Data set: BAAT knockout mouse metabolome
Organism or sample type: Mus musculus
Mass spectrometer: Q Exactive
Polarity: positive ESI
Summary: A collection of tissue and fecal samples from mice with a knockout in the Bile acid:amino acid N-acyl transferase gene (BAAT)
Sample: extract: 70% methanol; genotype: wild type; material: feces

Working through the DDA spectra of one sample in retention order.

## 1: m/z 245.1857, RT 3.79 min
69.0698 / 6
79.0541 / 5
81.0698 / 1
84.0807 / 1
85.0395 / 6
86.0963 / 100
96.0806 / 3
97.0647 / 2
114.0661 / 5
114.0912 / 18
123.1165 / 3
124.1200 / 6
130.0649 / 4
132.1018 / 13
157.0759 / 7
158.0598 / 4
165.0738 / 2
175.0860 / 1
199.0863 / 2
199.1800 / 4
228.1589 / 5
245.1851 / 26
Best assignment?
C12H25N2O3+; most likely C12H24N2O3 as [M+H]+. No structure assigned. Likely class: Carboxylic acids and derivatives.
Assigned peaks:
- 245.1851 = C12H25N2O3+ precursor
- 228.1589 = C12H22NO3+
- 132.1018 = C6H14NO2+
- 130.0649 = C9H8N+
- 114.0912 = C6H12NO+
- 86.0963 = C5H12N+
- 85.0395 = C3H5N2O+
- 79.0541 = C6H7+
- 69.0698 = C5H9+
Candidates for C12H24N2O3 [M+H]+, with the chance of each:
- 2-(6-aminohexanoylamino)-3-methylpentanoic acid, CCC(C)C(NC(=O)CCCCCN)C(=O)O (0.15)
- 2-(6-aminohexanoylamino)-4-methylpentanoic acid, CC(C)CC(NC(=O)CCCCCN)C(=O)O (0.11)
- Leucylleucine, CC(C)CC(N)C(=O)NC(CC(C)C)C(=O)O (0.03)
- other (0.71)

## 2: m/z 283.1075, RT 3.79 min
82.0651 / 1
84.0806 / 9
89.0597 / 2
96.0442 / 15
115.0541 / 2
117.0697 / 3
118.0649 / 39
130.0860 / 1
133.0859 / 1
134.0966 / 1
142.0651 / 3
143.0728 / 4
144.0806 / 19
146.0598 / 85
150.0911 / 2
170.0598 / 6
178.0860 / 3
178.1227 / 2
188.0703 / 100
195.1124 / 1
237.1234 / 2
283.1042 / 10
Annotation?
Composition C16H15N2O3+; not identified further.
Assigned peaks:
- 283.1042 = C16H15N2O3+ precursor
- 188.0703 = C11H10NO2+
- 170.0598 = C11H8NO+
- 146.0598 = C9H8NO+
- 144.0806 = C10H10N+
- 118.0649 = C8H8N+
- 96.0442 = C5H6NO+
Candidates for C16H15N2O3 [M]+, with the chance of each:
- O=C(O)C(Cc1c[nH]c2ccccc12)[n+]1cccc(O)c1 (in silico) (0.23)
- other (0.77)

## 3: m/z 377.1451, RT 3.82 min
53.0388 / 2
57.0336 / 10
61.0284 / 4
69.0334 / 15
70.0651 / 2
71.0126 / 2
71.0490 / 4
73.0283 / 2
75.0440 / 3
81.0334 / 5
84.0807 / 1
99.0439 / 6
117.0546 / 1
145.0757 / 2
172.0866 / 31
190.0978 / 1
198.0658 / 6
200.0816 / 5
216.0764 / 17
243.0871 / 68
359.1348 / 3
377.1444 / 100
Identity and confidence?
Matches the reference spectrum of Riboflavin. Formula C17H20N4O6, ion [M+H]+, structure Cc1cc2nc3c(=O)[nH]c(=O)nc-3n(CC(O)C(O)C(O)CO)c2cc1C.
Assigned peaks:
- 377.1444 = C17H21N4O6+ precursor
- 359.1348 = C17H19N4O5+
- 243.0871 = C12H11N4O2+ from *n1c2nc(=O)[nH]c(=O)c-2nc2cc(C)c(C)cc21
- 216.0764 = C11H10N3O2+
- 200.0816 = C11H10N3O+
- 198.0658 = C11H8N3O+
- 190.0978 = C10H12N3O+
- 172.0866 = C10H10N3+
- 117.0546 = C5H9O3+
- 99.0439 = C5H7O2+
- 81.0334 = C5H5O+
- 75.0440 = C3H7O2+
- 73.0283 = C3H5O2+
- 71.0490 = C4H7O+
- 71.0126 = C3H3O2+
- 69.0334 = C4H5O+
- 61.0284 = C2H5O2+
- 57.0336 = C3H5O+
- 53.0388 = C4H5+

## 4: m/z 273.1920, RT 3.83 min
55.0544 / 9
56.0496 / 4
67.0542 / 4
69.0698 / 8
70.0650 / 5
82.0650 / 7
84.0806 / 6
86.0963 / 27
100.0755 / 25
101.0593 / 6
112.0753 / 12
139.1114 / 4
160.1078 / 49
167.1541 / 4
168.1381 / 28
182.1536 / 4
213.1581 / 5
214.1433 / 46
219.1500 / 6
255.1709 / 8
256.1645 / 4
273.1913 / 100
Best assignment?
C12H25N4O3+; most likely C12H24N4O3 as [M+H]+. No structure assigned. Likely class: Carboxylic acids and derivatives.
Assigned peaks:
- 273.1913 = C12H25N4O3+ precursor
- 256.1645 = C12H22N3O3+
- 214.1433 = C11H20NO3+
- 182.1536 = C11H20NO+
- 168.1381 = C10H18NO+
- 167.1541 = C10H19N2+
- 160.1078 = C6H14N3O2+
- 139.1114 = C9H15O+
- 112.0753 = C6H10NO+
- 101.0593 = C5H9O2+
- 100.0755 = C5H10NO+
- 86.0963 = C5H12N+
- 84.0806 = C5H10N+
- 82.0650 = C5H8N+
- 70.0650 = C4H8N+
- 69.0698 = C5H9+
- 67.0542 = C5H7+
- 56.0496 = C3H6N+
- 55.0544 = C4H7+
Candidates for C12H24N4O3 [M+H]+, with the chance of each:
- CCC(C)C(NC(=O)CCCCNC(=N)N)C(=O)O (in silico) (0.18)
- CC(C)CC(NC(=O)CCCCNC(=N)N)C(=O)O (in silico) (0.04)
- other (0.78)

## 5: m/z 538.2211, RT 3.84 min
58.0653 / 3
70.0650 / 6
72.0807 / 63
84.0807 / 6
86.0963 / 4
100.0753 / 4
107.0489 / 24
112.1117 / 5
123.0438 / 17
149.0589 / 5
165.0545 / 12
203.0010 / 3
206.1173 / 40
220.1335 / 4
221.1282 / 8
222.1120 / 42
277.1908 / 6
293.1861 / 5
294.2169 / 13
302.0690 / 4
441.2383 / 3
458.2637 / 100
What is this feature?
C25H36N3O8S+; most likely C25H35N3O8S as [M+H]+. No structure assigned.
Assigned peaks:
- 458.2637 = C25H36N3O5+
- 294.2169 = C16H28N3O2+
- 293.1861 = C16H25N2O3+
- 277.1908 = C16H25N2O2+
- 222.1120 = C12H16NO3+
- 221.1282 = C12H17N2O2+
- 220.1335 = C13H18NO2+
- 206.1173 = C12H16NO2+
- 165.0545 = C9H9O3+
- 149.0589 = C9H9O2+
- 123.0438 = C7H7O2+
- 112.1117 = C7H14N+
- 107.0489 = C7H7O+
- 100.0753 = C5H10NO+
- 84.0807 = C5H10N+
- 72.0807 = C4H10N+
- 70.0650 = C4H8N+

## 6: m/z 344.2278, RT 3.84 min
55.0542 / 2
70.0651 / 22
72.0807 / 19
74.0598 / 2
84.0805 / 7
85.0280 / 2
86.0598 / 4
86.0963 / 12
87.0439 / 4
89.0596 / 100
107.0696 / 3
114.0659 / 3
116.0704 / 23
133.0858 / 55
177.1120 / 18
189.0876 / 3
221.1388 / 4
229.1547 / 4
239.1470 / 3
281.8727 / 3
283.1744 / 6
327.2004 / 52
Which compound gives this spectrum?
Composition C14H34NO8+; not identified further. Likely class: Organooxygen compounds.
Assigned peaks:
- 327.2004 = C14H31O8+
- 283.1744 = C12H27O7+
- 177.1120 = C8H17O4+
- 133.0858 = C6H13O3+
- 89.0596 = C4H9O2+
- 87.0439 = C4H7O2+

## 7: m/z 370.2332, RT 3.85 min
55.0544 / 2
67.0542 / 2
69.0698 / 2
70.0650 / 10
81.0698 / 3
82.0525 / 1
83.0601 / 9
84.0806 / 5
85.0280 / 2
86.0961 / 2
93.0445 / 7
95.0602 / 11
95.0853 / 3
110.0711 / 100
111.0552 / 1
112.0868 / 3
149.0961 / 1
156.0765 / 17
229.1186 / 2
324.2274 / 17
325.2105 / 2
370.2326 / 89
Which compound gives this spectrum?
Best ion formula, uncertain: C18H32N3O5+. Likely class: Carboxylic acids and derivatives.
Assigned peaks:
- 370.2326 = C18H32N3O5+ precursor
- 324.2274 = C17H30N3O3+
- 156.0765 = C6H10N3O2+
- 110.0711 = C5H8N3+
- 95.0602 = C5H7N2+
- 93.0445 = C5H5N2+
- 84.0806 = C5H10N+
- 83.0601 = C4H7N2+
- 70.0650 = C4H8N+

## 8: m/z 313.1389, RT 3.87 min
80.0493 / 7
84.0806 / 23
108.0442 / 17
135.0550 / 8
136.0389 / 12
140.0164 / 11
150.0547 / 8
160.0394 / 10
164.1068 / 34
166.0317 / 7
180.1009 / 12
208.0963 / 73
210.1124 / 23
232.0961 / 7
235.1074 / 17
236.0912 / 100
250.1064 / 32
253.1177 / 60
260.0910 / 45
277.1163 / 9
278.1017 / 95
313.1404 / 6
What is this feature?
Composition C14H21N2O6+; not identified further. Likely class: Carboxylic acids and derivatives.
Assigned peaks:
- 313.1404 = C14H21N2O6+ precursor
- 278.1017 = C14H16NO5+
- 260.0910 = C14H14NO4+
- 253.1177 = C12H17N2O4+
- 250.1064 = C13H16NO4+
- 236.0912 = C12H14NO4+
- 235.1074 = C12H15N2O3+
- 232.0961 = C13H14NO3+
- 210.1124 = C11H16NO3+
- 208.0963 = C11H14NO3+
- 180.1009 = C10H14NO2+
- 164.1068 = C10H14NO+
- 160.0394 = C9H6NO2+
- 150.0547 = C8H8NO2+
- 136.0389 = C7H6NO2+
- 135.0550 = C7H7N2O+
- 108.0442 = C6H6NO+
- 84.0806 = C5H10N+
- 80.0493 = C5H6N+

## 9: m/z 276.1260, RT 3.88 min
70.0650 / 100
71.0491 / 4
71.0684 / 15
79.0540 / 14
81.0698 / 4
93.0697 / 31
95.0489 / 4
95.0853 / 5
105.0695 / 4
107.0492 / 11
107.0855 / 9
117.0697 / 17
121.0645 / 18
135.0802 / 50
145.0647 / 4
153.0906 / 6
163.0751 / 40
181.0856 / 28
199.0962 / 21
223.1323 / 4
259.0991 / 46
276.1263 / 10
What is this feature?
Best ion formula, uncertain: C12H22NO4S+.
Assigned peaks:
- 276.1263 = C12H22NO4S+ precursor
- 259.0991 = C12H19O4S+
- 199.0962 = C10H15O4+
- 181.0856 = C10H13O3+
- 163.0751 = C10H11O2+
- 153.0906 = C9H13O2+
- 145.0647 = C10H9O+
- 135.0802 = C9H11O+
- 121.0645 = C8H9O+
- 117.0697 = C9H9+
- 107.0855 = C8H11+
- 107.0492 = C7H7O+
- 95.0853 = C7H11+
- 93.0697 = C7H9+
- 81.0698 = C6H9+
- 79.0540 = C6H7+
- 71.0491 = C4H7O+

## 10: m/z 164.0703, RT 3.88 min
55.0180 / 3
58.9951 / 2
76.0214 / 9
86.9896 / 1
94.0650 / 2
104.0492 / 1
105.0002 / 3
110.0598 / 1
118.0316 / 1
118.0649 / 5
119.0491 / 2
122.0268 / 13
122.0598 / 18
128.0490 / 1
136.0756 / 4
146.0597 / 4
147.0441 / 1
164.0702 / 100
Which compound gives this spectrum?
C9H10NO2+; most likely C9H9NO2 as [M+H]+. No structure assigned.
Assigned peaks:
- 164.0702 = C9H10NO2+ precursor
- 146.0597 = C9H8NO+
- 136.0756 = C8H10NO+
- 122.0598 = C7H8NO+
- 119.0491 = C8H7O+
- 118.0649 = C8H8N+
- 110.0598 = C6H8NO+
- 104.0492 = C7H6N+
- 94.0650 = C6H8N+
- 55.0180 = C3H3O+
Candidates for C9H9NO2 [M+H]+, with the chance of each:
- 7-Hydroxy-3,4-dihydrocarbostyril, O=C1CCc2ccc(O)cc2N1 (0.10)
- O=C1CCc2cccc(O)c2N1 (0.07)
- O=C1CCc2cc(O)ccc2N1 (0.05)
- 2,6-Diacetylpyridine, CC(=O)c1cccc(C(C)=O)n1 (0.05)
- other (0.73)

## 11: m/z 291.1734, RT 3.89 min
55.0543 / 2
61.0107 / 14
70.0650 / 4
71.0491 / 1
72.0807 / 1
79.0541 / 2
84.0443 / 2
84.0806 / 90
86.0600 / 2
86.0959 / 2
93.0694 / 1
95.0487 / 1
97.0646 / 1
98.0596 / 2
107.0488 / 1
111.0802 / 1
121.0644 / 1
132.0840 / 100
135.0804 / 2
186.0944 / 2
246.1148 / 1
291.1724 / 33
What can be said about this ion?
C13H27N2O3S+; most likely C13H26N2O3S as [M+H]+. No structure assigned. Likely class: Carboxylic acids and derivatives.
Assigned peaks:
- 291.1724 = C13H27N2O3S+ precursor
- 132.0840 = C6H14NS+
- 84.0806 = C5H10N+
- 61.0107 = C2H5S+

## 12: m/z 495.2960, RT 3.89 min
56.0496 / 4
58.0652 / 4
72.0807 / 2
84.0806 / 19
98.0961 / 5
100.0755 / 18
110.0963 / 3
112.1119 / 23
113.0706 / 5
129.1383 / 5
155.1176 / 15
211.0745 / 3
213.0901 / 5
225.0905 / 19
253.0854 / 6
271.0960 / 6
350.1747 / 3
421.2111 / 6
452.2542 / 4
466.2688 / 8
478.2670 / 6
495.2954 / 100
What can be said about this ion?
C28H39N4O4+; most likely C28H38N4O4 as [M+H]+. No structure assigned. Likely class: Macrolactams.
Assigned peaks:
- 495.2954 = C28H39N4O4+ precursor
- 466.2688 = C27H36N3O4+
- 452.2542 = C26H34N3O4+
- 421.2111 = C25H29N2O4+
- 350.1747 = C22H24NO3+
- 271.0960 = C16H15O4+
- 253.0854 = C16H13O3+
- 225.0905 = C15H13O2+
- 213.0901 = C14H13O2+
- 211.0745 = C14H11O2+
- 155.1176 = C8H15N2O+
- 129.1383 = C7H17N2+
- 113.0706 = C5H9N2O+
- 112.1119 = C7H14N+
- 110.0963 = C7H12N+
- 100.0755 = C5H10NO+
- 98.0961 = C6H12N+
- 84.0806 = C5H10N+
- 72.0807 = C4H10N+
- 58.0652 = C3H8N+
- 56.0496 = C3H6N+
Candidates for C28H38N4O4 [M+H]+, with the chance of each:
- O=C1CC2NCCCNCCCCN(CCCN1)C(=O)CCc1ccc(O)c(c1)Oc1ccc2cc1 (in silico) (0.17)
- O=C1CC2NCCCNCCCCN(CCCN1)C(=O)C(Cc1ccc(O)cc1)c1cc2ccc1O (in silico) (0.03)
- other (0.80)

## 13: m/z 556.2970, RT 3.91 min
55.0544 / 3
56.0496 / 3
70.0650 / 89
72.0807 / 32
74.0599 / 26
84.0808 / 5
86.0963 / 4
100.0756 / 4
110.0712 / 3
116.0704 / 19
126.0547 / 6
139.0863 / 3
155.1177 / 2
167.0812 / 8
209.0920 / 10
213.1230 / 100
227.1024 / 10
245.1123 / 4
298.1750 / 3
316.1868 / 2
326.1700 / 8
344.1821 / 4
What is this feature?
C25H42N5O9+; most likely C25H41N5O9 as [M+H]+. No structure assigned. Likely class: Polypeptides.
Assigned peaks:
- 326.1700 = C15H24N3O5+
- 227.1024 = C10H15N2O4+
- 213.1230 = C10H17N2O3+
- 209.0920 = C10H13N2O3+
- 167.0812 = C8H11N2O2+
- 126.0547 = C6H8NO2+
- 116.0704 = C5H10NO2+
- 86.0963 = C5H12N+
- 84.0808 = C5H10N+
- 74.0599 = C3H8NO+
- 72.0807 = C4H10N+
- 70.0650 = C4H8N+
Candidates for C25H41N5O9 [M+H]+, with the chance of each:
- CC(=O)NC(C(=O)NC(C(=O)NC(C(=O)N1CCCC1C(=O)N1CCCC1C(=O)O)C(C)C)C(C)O)C(C)O (in silico) (0.20)
- other (0.80)

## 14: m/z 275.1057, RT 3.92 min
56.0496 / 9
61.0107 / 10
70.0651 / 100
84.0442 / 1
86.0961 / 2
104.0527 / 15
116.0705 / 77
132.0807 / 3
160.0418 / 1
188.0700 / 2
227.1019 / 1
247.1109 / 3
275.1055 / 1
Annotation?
C11H19N2O4S+; most likely C11H18N2O4S as [M+H]+. No structure assigned. Likely class: Carboxylic acids and derivatives.
Assigned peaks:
- 275.1055 = C11H19N2O4S+ precursor
- 116.0705 = C5H10NO2+
- 104.0527 = C4H10NS+
- 70.0651 = C4H8N+
- 61.0107 = C2H5S+
- 56.0496 = C3H6N+
Candidates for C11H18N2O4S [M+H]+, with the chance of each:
- CSCCC(NC=O)C(=O)N1CCCC1C(=O)O (in silico) (0.23)
- other (0.77)

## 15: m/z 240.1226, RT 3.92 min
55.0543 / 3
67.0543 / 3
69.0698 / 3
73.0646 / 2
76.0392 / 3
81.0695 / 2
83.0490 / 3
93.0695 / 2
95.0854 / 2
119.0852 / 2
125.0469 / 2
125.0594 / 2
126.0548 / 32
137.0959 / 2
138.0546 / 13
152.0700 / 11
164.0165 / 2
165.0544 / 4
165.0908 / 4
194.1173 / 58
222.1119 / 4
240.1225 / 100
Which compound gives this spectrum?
C12H18NO4+; most likely C12H17NO4 as [M+H]+. No structure assigned. Likely class: Carboxylic acids and derivatives.
Assigned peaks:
- 240.1225 = C12H18NO4+ precursor
- 222.1119 = C12H16NO3+
- 194.1173 = C11H16NO2+
- 165.0908 = C10H13O2+
- 165.0544 = C9H9O3+
- 152.0700 = C8H10NO2+
- 138.0546 = C7H8NO2+
- 137.0959 = C9H13O+
- 126.0548 = C6H8NO2+
- 125.0594 = C7H9O2+
- 83.0490 = C5H7O+
- 76.0392 = C2H6NO2+
- 73.0646 = C4H9O+
- 69.0698 = C5H9+
- 67.0543 = C5H7+
- 55.0543 = C4H7+
Candidates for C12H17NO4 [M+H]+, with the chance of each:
- Cc1c(O)c(=O)ccn1C(CC(C)C)C(=O)O (0.14)
- Cc1cc(O)cc(=O)n1C(CC(C)C)C(=O)O (0.10)
- CCC(C)C(C(=O)O)n1ccc(=O)c(O)c1C (0.04)
- other (0.72)

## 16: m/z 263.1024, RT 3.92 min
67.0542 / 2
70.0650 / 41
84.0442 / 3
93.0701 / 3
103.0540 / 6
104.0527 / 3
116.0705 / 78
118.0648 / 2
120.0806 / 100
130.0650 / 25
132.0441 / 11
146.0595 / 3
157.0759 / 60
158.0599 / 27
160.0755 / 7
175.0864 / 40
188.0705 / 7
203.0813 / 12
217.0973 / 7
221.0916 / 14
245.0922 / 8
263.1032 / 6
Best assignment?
C13H15N2O4+; most likely C13H14N2O4 as [M+H]+. No structure assigned.
Assigned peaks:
- 263.1032 = C13H15N2O4+ precursor
- 245.0922 = C13H13N2O3+
- 221.0916 = C11H13N2O3+
- 217.0973 = C12H13N2O2+
- 203.0813 = C11H11N2O2+
- 188.0705 = C11H10NO2+
- 175.0864 = C10H11N2O+
- 160.0755 = C10H10NO+
- 158.0599 = C10H8NO+
- 157.0759 = C10H9N2+
- 132.0441 = C8H6NO+
- 130.0650 = C9H8N+
- 120.0806 = C8H10N+
- 116.0705 = C5H10NO2+
- 103.0540 = C8H7+
- 70.0650 = C4H8N+
Candidates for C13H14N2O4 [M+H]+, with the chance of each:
- CC(=O)N1C(C(=O)O)CC2(O)c3ccccc3NC12 (0.16)
- other (0.84)

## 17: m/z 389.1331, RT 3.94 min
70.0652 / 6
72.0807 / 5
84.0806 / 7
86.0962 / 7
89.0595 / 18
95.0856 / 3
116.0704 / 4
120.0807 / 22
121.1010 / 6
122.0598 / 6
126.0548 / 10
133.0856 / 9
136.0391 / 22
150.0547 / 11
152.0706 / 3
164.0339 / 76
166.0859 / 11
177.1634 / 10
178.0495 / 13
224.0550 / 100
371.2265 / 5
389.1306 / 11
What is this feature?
C19H21N2O7+; most likely C19H20N2O7 as [M+H]+. No structure assigned. Likely class: Carboxylic acids and derivatives.
Assigned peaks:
- 389.1306 = C19H21N2O7+ precursor
- 224.0550 = C10H10NO5+
- 178.0495 = C9H8NO3+
- 166.0859 = C9H12NO2+
- 164.0339 = C8H6NO3+
- 150.0547 = C8H8NO2+
- 136.0391 = C7H6NO2+
- 133.0856 = C6H13O3+
- 126.0548 = C6H8NO2+
- 122.0598 = C7H8NO+
- 121.1010 = C9H13+
- 120.0807 = C8H10N+
- 89.0595 = C4H9O2+
- 86.0962 = C5H12N+
- 84.0806 = C5H10N+
- 72.0807 = C4H10N+
- 70.0652 = C4H8N+

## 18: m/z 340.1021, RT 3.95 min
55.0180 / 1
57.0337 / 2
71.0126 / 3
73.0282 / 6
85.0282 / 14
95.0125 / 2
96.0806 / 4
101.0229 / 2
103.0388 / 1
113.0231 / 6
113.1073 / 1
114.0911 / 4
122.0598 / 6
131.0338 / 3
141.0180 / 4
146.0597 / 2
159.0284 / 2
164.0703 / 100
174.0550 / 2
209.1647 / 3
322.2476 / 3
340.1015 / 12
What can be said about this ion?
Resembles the [M+H]+ spectrum of Acetaminophen glucuronide (CC(=O)Nc1ccc(OC2OC(C(=O)O)C(O)C(O)C2O)cc1, m/z 328.1027); the precursor differs by +C. So [M+H]+ of C15H17NO8. Treat the relationship as a lead only.
Assigned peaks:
- 340.1015 = C15H18NO8+ precursor
- 164.0703 = C9H10NO2+
- 146.0597 = C9H8NO+
- 141.0180 = C6H5O4+
- 122.0598 = C7H8NO+
- 113.0231 = C5H5O3+
- 101.0229 = C4H5O3+
- 95.0125 = C5H3O2+
- 85.0282 = C4H5O2+
- 73.0282 = C3H5O2+
- 71.0126 = C3H3O2+
- 57.0337 = C3H5O+
- 55.0180 = C3H3O+

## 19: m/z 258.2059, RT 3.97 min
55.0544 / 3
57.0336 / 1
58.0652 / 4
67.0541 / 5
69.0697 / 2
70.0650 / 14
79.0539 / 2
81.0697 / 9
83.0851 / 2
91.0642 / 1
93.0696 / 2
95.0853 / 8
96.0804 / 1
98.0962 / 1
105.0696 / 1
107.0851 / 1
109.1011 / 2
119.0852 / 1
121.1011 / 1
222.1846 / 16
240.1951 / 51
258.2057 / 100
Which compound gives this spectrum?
C14H28NO3+; most likely C14H27NO3 as [M+H]+. No structure assigned.
Assigned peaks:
- 258.2057 = C14H28NO3+ precursor
- 240.1951 = C14H26NO2+
- 222.1846 = C14H24NO+
- 95.0853 = C7H11+
- 81.0697 = C6H9+
- 70.0650 = C4H8N+
- 69.0697 = C5H9+
- 67.0541 = C5H7+
- 58.0652 = C3H8N+
- 55.0544 = C4H7+
Candidates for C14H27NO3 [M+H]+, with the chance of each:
- CC1NC(CCCCCCCC(=O)O)CCC1O (0.46)
- other (0.54)

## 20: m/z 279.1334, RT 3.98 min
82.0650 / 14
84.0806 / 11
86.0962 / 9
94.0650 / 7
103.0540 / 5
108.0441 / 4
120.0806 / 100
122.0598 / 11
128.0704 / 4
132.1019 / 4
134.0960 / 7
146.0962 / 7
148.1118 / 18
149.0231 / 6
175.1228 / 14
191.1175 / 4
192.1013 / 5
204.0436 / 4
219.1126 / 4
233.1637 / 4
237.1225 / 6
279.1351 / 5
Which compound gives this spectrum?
Best ion formula, uncertain: C14H19N2O4+.
Assigned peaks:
- 279.1351 = C14H19N2O4+ precursor
- 237.1225 = C12H17N2O3+
- 219.1126 = C12H15N2O2+
- 192.1013 = C11H14NO2+
- 175.1228 = C11H15N2+
- 149.0231 = C8H5O3+
- 148.1118 = C10H14N+
- 146.0962 = C10H12N+
- 134.0960 = C9H12N+
- 122.0598 = C7H8NO+
- 120.0806 = C8H10N+
- 108.0441 = C6H6NO+
- 103.0540 = C8H7+
- 94.0650 = C6H8N+
- 86.0962 = C5H12N+
- 84.0806 = C5H10N+
- 82.0650 = C5H8N+
